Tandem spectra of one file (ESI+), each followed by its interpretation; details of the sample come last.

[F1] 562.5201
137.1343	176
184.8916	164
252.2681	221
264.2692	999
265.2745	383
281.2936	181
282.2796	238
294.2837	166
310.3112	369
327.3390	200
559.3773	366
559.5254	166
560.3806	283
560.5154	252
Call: [M+H]+ of Cer 18:1;O2/18:2, C36H67NO3 (rule-based lipid annotation). Elutes at 695 s.
Peak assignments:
- 252.2681 C17H34N+
- 264.2692 C18H34N+
- 282.2796 C18H36NO+
- 310.3112 C20H40NO+

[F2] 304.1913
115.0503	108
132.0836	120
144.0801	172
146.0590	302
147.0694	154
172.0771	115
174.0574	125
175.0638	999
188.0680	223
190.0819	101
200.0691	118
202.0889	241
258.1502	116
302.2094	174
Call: Composition C18H26NO3+; not identified further. (p = 0.96). Elutes at 647 s.
Peak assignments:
- 144.0801 C10H10N+
- 146.0590 C9H8NO+
- 172.0771 C11H10NO+
- 258.1502 C16H20NO2+ (C2H6O lost)

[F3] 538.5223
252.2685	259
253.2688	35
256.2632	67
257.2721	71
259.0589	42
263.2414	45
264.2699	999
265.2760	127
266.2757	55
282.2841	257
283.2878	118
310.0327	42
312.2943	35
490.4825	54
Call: Tentative: Cer 18:1;O2/16:0 (C34H67NO3, [M+H]+). Class: ceramide. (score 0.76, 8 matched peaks). Elutes at 749 s.
Peak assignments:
- 252.2685 C17H34N+
- 256.2632 C16H34NO+
- 264.2699 C18H34N+

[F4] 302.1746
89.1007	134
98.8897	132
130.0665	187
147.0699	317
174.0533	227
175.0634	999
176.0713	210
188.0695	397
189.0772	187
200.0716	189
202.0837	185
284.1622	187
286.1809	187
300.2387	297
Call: C18H24NO3+; most likely C18H23NO3 as [M+H]+. No structure assigned. (p = 0.94). Elutes at 629 s.
Peak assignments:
- 130.0665 C9H8N+
- 176.0713 C10H10NO2+
- 188.0695 C11H10NO2+
- 200.0716 C12H10NO2+
- 284.1622 C18H22NO2+ (H2O lost)

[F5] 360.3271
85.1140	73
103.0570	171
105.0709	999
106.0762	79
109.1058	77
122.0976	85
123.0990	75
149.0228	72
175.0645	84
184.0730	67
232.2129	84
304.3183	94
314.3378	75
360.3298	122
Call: Composition C24H42NO+; not identified further. (p = 0.99). Elutes at 566 s.
Peak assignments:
- 105.0709 C8H9+
- 122.0976 C8H12N+
- 360.3298 C24H42NO+ (precursor)

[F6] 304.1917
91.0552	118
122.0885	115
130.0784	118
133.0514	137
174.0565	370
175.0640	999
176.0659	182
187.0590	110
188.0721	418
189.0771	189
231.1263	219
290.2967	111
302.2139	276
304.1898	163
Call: Composition C18H26NO3+; not identified further. (p = 0.97). Elutes at 610 s.
Peak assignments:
- 91.0552 C7H7+
- 174.0565 C10H8NO2+
- 188.0721 C11H10NO2+
- 304.1898 C18H26NO3+ (precursor)

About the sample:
Source given for the study: Homo sapiens
Mass spectrometer: maXis
Preparation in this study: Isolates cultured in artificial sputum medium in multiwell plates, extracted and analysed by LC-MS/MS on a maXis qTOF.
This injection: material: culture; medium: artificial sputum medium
Project: CF Strains ASM Media
Tags: Cystic Fibrosis, isolates, pathogen
